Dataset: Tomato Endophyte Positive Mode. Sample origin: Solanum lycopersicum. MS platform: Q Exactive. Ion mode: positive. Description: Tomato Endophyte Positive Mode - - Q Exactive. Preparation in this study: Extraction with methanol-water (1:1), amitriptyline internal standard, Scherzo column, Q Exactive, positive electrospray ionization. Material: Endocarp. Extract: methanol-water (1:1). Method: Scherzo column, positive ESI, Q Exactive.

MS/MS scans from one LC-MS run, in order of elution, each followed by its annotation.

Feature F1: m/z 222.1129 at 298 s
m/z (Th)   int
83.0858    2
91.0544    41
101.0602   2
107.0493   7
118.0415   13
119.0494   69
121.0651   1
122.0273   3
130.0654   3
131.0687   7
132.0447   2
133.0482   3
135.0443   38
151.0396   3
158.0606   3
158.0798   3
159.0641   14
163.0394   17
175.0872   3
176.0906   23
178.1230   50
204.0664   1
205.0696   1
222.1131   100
Composition C12H16NO3+; not identified further. Confidence 1.00.
Annotated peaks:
91.0544 = C7H7+ loss of C5H9NO3
107.0493 = C7H7O+ loss of C5H9NO2
118.0415 = C8H6O+•
119.0494 = C8H7O+ loss of C4H9NO2
135.0443 = C8H7O2+ loss of C4H9NO
151.0396 = C8H7O3+ loss of C4H9N
163.0394 = C9H7O3+ loss of C3H9N
178.1230 = C11H16NO+ loss of CO2
222.1131 = precursor

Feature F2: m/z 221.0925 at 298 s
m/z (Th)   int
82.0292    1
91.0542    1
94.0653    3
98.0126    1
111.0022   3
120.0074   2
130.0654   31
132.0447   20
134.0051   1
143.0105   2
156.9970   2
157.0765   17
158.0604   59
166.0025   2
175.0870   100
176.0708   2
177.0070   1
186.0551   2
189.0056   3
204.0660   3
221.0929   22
C11H13N2O3+; most likely C11H12N2O3 as [M+H]+. No structure assigned. Likely class: Indoles and derivatives. Confidence 0.97.
Candidates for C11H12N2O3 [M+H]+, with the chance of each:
Oxindolylalanine, NC(CC1C(=O)Nc2ccccc21)C(=O)O 0.59
O=C(O)C1CC2c3ccccc3NOC2N1 0.04
2-(3-amino-2-oxo-3,4-dihydro-1H-quinolin-4-yl)acetic acid, NC1C(=O)Nc2ccccc2C1CC(=O)O 0.04
O=C(O)C1CC2(O)c3ccccc3NC2N1 0.03
not listed 0.30
Annotated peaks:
130.0654 = C9H8N+ loss of C2H5NO3
132.0447 = C8H6NO+ loss of C3H7NO2
157.0765 = C10H9N2+ loss of CH2O2 + H2O
158.0604 = C10H8NO+ loss of CH5NO2
175.0870 = C10H11N2O+ loss of CH2O2
221.0929 = precursor

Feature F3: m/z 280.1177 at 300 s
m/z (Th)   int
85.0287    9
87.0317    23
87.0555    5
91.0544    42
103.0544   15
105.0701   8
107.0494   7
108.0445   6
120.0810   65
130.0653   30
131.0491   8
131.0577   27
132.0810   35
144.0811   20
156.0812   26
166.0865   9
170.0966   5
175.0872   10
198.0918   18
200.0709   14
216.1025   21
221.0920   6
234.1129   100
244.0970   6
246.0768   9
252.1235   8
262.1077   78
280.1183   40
Best ion formula, uncertain: C14H18NO5+. Confidence 0.53.
Annotated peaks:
85.0287 = C4H5O2+ loss of C10H13NO3
91.0544 = C7H7+ loss of C7H11NO5
103.0544 = C8H7+ loss of C6H11NO5
105.0701 = C8H9+ loss of C6H9NO5
107.0494 = C7H7O+ loss of C7H11NO4
108.0445 = C6H6NO+ loss of C8H12O4
120.0810 = C8H10N+ loss of C6H8O5
130.0653 = C9H8N+ loss of C5H10O5
131.0491 = C9H7O+ loss of C5H11NO4
132.0810 = C9H10N+ loss of C5H8O5
144.0811 = C10H10N+ loss of C4H8O5
156.0812 = C11H10N+ loss of C3H8O5
166.0865 = C9H12NO2+ loss of C5H6O3
170.0966 = C12H12N+ loss of C2H6O5
198.0918 = C13H12NO+ loss of CH6O4
200.0709 = C12H10NO2+ loss of C2H8O3
216.1025 = C13H14NO2+ loss of CH2O2 + H2O
234.1129 = C13H16NO3+ loss of CH2O2
244.0970 = C14H14NO3+ loss of 2 H2O
246.0768 = C13H12NO4+ loss of CH6O
252.1235 = C13H18NO4+ loss of CO
262.1077 = C14H16NO4+ loss of H2O
280.1183 = precursor

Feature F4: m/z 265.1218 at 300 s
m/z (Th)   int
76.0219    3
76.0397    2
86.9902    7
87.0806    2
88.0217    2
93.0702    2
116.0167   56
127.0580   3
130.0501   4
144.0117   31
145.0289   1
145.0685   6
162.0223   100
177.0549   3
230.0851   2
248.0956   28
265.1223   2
Composition C10H21N2O4S+; not identified further. Likely class: Carboxylic acids and derivatives. Confidence 0.96.
Candidates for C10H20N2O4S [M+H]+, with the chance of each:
3-methylbutanol-cysteinylglycinezwitterion, CC(C)(CCO)SCC(N)C(=O)NCC(=O)O 0.17
not listed 0.83
Annotated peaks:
86.9902 = C3H3OS+ loss of C7H18N2O3
116.0167 = C4H6NOS+ loss of C6H15NO3
130.0501 = C5H8NO3+ loss of C5H13NOS
144.0117 = C5H6NO2S+ loss of C5H15NO2
145.0685 = C7H13OS+ loss of C3H8N2O3
162.0223 = C5H8NO3S+ loss of C5H13NO
248.0956 = C10H18NO4S+ loss of NH3
265.1223 = precursor

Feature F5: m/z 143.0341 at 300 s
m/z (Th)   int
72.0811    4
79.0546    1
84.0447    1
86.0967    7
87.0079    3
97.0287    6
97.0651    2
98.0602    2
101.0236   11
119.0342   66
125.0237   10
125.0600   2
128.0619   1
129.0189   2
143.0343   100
The ion is best explained as C6H7O4+.
Annotated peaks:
87.0079 = C3H3O3+ loss of C3H4O
97.0287 = C5H5O2+ loss of CH2O2
101.0236 = C4H5O3+ loss of C2H2O
125.0237 = C6H5O3+ loss of H2O
143.0343 = precursor

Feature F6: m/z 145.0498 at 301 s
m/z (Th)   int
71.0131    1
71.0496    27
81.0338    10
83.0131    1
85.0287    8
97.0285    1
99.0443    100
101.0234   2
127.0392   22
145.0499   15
Composition C6H9O4+; not identified further. Confidence 1.00.
Annotated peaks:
71.0496 = C4H7O+ loss of C2H2O3
81.0338 = C5H5O+ loss of CH2O2 + H2O
85.0287 = C4H5O2+ loss of C2H4O2
99.0443 = C5H7O2+ loss of CH2O2
127.0392 = C6H7O3+ loss of H2O
145.0499 = precursor

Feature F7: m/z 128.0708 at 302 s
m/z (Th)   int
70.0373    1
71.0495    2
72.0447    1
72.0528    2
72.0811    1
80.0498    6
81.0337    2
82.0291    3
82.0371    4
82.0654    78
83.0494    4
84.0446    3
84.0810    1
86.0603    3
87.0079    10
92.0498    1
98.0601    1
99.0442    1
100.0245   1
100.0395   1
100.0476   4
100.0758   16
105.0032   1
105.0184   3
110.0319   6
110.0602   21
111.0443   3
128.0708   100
Composition C6H10NO2+; not identified further. Confidence 1.00.
Annotated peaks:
80.0498 = C5H6N+ loss of CH4O2
82.0291 = C4H4NO+ loss of C2H6O
82.0654 = C5H8N+ loss of CH2O2
83.0494 = C5H7O+ loss of CH3NO
100.0758 = C5H10NO+ loss of CO
110.0602 = C6H8NO+ loss of H2O
128.0708 = precursor

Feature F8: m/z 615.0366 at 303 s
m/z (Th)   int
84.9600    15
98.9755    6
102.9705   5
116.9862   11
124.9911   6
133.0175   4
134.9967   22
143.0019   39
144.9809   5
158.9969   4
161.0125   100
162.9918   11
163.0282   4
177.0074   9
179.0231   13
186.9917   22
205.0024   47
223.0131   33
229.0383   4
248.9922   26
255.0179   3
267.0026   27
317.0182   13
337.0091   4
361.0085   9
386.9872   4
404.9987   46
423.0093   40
Unknown.

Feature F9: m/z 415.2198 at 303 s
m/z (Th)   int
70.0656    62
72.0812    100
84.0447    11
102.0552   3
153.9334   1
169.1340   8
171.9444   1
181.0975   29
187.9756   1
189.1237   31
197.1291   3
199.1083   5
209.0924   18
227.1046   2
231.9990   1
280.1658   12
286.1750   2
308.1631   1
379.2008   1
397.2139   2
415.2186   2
C18H31N4O7+; most likely C18H30N4O7 as [M+H]+. No structure assigned. Likely class: Polypeptides. Confidence 1.00.
Candidates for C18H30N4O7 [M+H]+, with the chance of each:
CC(NC(=O)C(NC(=O)C1CCCN1C(=O)C(N)CCC(=O)O)C(C)C)C(=O)O (in silico) 0.15
not listed 0.85
Annotated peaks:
70.0656 = C4H8N+
72.0812 = C4H10N+
84.0447 = C4H6NO+
169.1340 = C9H17N2O+
181.0975 = C9H13N2O2+
189.1237 = C8H17N2O3+
199.1083 = C9H15N2O3+
209.0924 = C10H13N2O3+
280.1658 = C14H22N3O3+ loss of C4H9NO4
415.2186 = precursor

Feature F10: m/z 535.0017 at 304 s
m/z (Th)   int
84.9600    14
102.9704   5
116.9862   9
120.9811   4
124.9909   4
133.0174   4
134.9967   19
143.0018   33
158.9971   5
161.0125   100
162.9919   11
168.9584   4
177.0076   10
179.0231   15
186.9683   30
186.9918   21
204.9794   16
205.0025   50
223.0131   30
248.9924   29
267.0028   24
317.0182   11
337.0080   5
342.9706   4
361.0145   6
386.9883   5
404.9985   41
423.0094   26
Unknown.

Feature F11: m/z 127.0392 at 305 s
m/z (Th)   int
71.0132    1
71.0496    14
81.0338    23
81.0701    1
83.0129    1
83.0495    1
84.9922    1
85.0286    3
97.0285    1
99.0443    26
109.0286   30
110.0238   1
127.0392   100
Composition C6H7O3+; not identified further. Confidence 1.00.
Annotated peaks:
71.0496 = C4H7O+ loss of C2O2
81.0338 = C5H5O+ loss of CH2O2
83.0129 = C4H3O2+ loss of C2H4O
83.0495 = C5H7O+ loss of CO2
84.9922 = C3HO3+ loss of C3H6
85.0286 = C4H5O2+ loss of C2H2O
99.0443 = C5H7O2+ loss of CO
109.0286 = C6H5O2+ loss of H2O
127.0392 = precursor

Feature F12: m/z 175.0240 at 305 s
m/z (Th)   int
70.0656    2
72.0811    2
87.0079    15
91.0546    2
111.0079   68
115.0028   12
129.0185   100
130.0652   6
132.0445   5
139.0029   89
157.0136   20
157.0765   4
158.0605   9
Composition C6H7O6+; not identified further. May be an in-source fragment. Confidence 1.00.
Annotated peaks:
87.0079 = C3H3O3+ loss of C3H4O3
111.0079 = C5H3O3+ loss of CH2O2 + H2O
115.0028 = C4H3O4+ loss of C2H4O2
129.0185 = C5H5O4+ loss of CH2O2
157.0136 = C6H5O5+ loss of H2O

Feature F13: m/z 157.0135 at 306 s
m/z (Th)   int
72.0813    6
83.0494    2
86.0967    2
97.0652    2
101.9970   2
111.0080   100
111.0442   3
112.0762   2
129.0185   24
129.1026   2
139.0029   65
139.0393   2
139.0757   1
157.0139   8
Composition C6H5O5+; not identified further. May be an in-source fragment. Confidence 1.00.
Annotated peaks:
111.0080 = C5H3O3+ loss of CH2O2
129.0185 = C5H5O4+ loss of CO
157.0139 = precursor

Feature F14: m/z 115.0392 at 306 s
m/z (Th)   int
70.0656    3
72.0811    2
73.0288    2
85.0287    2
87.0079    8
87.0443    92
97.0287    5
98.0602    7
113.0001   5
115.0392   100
Composition C5H7O3+; not identified further. Confidence 1.00.
Annotated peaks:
87.0079 = C3H3O3+ loss of C2H4
87.0443 = C4H7O2+ loss of CO
97.0287 = C5H5O2+ loss of H2O
115.0392 = precursor

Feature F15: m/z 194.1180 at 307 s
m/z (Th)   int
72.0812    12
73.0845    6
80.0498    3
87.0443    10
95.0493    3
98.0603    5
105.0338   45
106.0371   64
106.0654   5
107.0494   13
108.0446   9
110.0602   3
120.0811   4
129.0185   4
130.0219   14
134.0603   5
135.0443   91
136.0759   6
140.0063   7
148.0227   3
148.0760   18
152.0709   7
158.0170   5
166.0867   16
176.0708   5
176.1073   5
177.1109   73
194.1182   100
Composition C11H16NO2+; not identified further. Confidence 0.99.
Annotated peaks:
72.0812 = C4H10N+ loss of C7H6O2
87.0443 = C4H7O2+ loss of C7H9N
98.0603 = C5H8NO+ loss of C6H8O
105.0338 = C7H5O+ loss of C4H11NO
106.0654 = C7H8N+ loss of C4H8O2
107.0494 = C7H7O+ loss of C4H9NO
108.0446 = C6H6NO+ loss of C5H10O
120.0811 = C8H10N+ loss of C3H6O2
134.0603 = C8H8NO+ loss of C3H8O
135.0443 = C8H7O2+ loss of C3H9N
136.0759 = C8H10NO+ loss of C3H6O
148.0760 = C9H10NO+ loss of C2H6O
152.0709 = C8H10NO2+ loss of C3H6
166.0867 = C9H12NO2+ loss of C2H4
176.1073 = C11H14NO+ loss of H2O
194.1182 = precursor

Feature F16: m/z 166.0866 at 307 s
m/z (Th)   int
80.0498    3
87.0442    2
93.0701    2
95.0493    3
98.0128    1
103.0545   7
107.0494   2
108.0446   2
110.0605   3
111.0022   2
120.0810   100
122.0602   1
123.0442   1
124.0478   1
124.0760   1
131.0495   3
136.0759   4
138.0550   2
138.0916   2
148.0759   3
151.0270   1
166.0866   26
Putatively Phenylalanine (C9H11NO2, [M+H]+): c1cccc(CC(N)C(=O)O)c1 Isomers are not excluded. Possibly an in-source product of F15.
Annotated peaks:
93.0701 = C7H9+ loss of C2H3NO2
103.0545 = C8H7+ loss of CH5NO2
107.0494 = C7H7O+ loss of C2H5NO
120.0810 = C8H10N+ loss of CH2O2
131.0495 = C9H7O+ loss of H2O + NH3
166.0866 = precursor

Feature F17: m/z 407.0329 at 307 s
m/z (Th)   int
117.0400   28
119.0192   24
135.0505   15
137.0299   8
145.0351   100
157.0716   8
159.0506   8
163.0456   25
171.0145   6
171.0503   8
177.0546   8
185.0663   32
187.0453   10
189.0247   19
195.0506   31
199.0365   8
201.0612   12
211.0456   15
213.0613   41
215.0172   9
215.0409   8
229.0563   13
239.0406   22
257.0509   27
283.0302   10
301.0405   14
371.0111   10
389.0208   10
Unassigned.

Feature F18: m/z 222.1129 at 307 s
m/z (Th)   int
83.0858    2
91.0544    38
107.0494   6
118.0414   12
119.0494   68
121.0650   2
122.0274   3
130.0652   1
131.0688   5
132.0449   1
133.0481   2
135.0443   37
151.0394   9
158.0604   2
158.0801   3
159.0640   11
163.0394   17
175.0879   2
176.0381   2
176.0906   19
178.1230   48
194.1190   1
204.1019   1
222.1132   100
Composition C12H16NO3+; not identified further. Confidence 1.00.
Annotated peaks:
91.0544 = C7H7+ loss of C5H9NO3
107.0494 = C7H7O+ loss of C5H9NO2
118.0414 = C8H6O+•
119.0494 = C8H7O+ loss of C4H9NO2
135.0443 = C8H7O2+ loss of C4H9NO
151.0394 = C8H7O3+ loss of C4H9N
163.0394 = C9H7O3+ loss of C3H9N
178.1230 = C11H16NO+ loss of CO2
222.1132 = precursor

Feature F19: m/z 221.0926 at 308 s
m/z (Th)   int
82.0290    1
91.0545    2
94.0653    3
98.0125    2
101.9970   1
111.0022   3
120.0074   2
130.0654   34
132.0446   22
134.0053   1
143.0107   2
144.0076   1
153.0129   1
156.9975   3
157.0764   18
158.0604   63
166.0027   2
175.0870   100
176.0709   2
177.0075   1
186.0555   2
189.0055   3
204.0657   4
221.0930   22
C11H13N2O3+; most likely C11H12N2O3 as [M+H]+. No structure assigned. Confidence 0.96.
Candidates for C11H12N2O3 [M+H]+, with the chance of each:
Oxindolylalanine, NC(CC1C(=O)Nc2ccccc21)C(=O)O 0.59
O=C(O)C1CC2c3ccccc3NOC2N1 0.04
2-(3-amino-2-oxo-3,4-dihydro-1H-quinolin-4-yl)acetic acid, NC1C(=O)Nc2ccccc2C1CC(=O)O 0.04
O=C(O)C1CC2(O)c3ccccc3NC2N1 0.03
not listed 0.30
Annotated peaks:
130.0654 = C9H8N+ loss of C2H5NO3
132.0446 = C8H6NO+ loss of C3H7NO2
157.0764 = C10H9N2+ loss of CH2O2 + H2O
158.0604 = C10H8NO+ loss of CH5NO2
175.0870 = C10H11N2O+ loss of CH2O2
221.0930 = precursor

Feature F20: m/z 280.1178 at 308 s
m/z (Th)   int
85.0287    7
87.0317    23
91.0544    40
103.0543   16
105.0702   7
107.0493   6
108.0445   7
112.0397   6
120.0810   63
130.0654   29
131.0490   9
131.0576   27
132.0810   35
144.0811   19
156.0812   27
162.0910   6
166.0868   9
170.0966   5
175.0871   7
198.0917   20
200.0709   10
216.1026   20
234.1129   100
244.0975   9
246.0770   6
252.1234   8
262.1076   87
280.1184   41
Best ion formula, uncertain: C14H18NO5+. Confidence 0.53.
Annotated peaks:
85.0287 = C4H5O2+ loss of C10H13NO3
91.0544 = C7H7+ loss of C7H11NO5
103.0543 = C8H7+ loss of C6H11NO5
105.0702 = C8H9+ loss of C6H9NO5
107.0493 = C7H7O+ loss of C7H11NO4
108.0445 = C6H6NO+ loss of C8H12O4
112.0397 = C5H6NO2+ loss of C9H12O3
120.0810 = C8H10N+ loss of C6H8O5
130.0654 = C9H8N+ loss of C5H10O5
131.0490 = C9H7O+ loss of C5H11NO4
132.0810 = C9H10N+ loss of C5H8O5
144.0811 = C10H10N+ loss of C4H8O5
156.0812 = C11H10N+ loss of C3H8O5
162.0910 = C10H12NO+ loss of C4H6O4
166.0868 = C9H12NO2+ loss of C5H6O3
170.0966 = C12H12N+ loss of C2H6O5
198.0917 = C13H12NO+ loss of CH6O4
200.0709 = C12H10NO2+ loss of C2H8O3
216.1026 = C13H14NO2+ loss of CH2O2 + H2O
234.1129 = C13H16NO3+ loss of CH2O2
244.0975 = C14H14NO3+ loss of 2 H2O
246.0770 = C13H12NO4+ loss of CH6O
252.1234 = C13H18NO4+ loss of CO
262.1076 = C14H16NO4+ loss of H2O
280.1184 = precursor

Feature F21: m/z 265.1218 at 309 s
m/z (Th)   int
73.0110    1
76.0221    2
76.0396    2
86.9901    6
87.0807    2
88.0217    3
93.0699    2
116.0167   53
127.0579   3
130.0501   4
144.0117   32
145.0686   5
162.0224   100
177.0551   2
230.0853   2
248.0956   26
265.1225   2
Composition C10H21N2O4S+; not identified further. Likely class: Carboxylic acids and derivatives. Confidence 0.96.
Candidates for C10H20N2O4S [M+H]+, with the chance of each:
3-methylbutanol-cysteinylglycinezwitterion, CC(C)(CCO)SCC(N)C(=O)NCC(=O)O 0.17
not listed 0.83
Annotated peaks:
86.9901 = C3H3OS+ loss of C7H18N2O3
116.0167 = C4H6NOS+ loss of C6H15NO3
144.0117 = C5H6NO2S+ loss of C5H15NO2
145.0686 = C7H13OS+ loss of C3H8N2O3
162.0224 = C5H8NO3S+ loss of C5H13NO
248.0956 = C10H18NO4S+ loss of NH3
265.1225 = precursor

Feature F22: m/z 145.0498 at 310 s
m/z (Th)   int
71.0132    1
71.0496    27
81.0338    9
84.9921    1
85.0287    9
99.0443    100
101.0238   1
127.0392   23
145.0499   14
Composition C6H9O4+; not identified further. Confidence 1.00.
Annotated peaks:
71.0496 = C4H7O+ loss of C2H2O3
81.0338 = C5H5O+ loss of CH2O2 + H2O
85.0287 = C4H5O2+ loss of C2H4O2
99.0443 = C5H7O2+ loss of CH2O2
127.0392 = C6H7O3+ loss of H2O
145.0499 = precursor
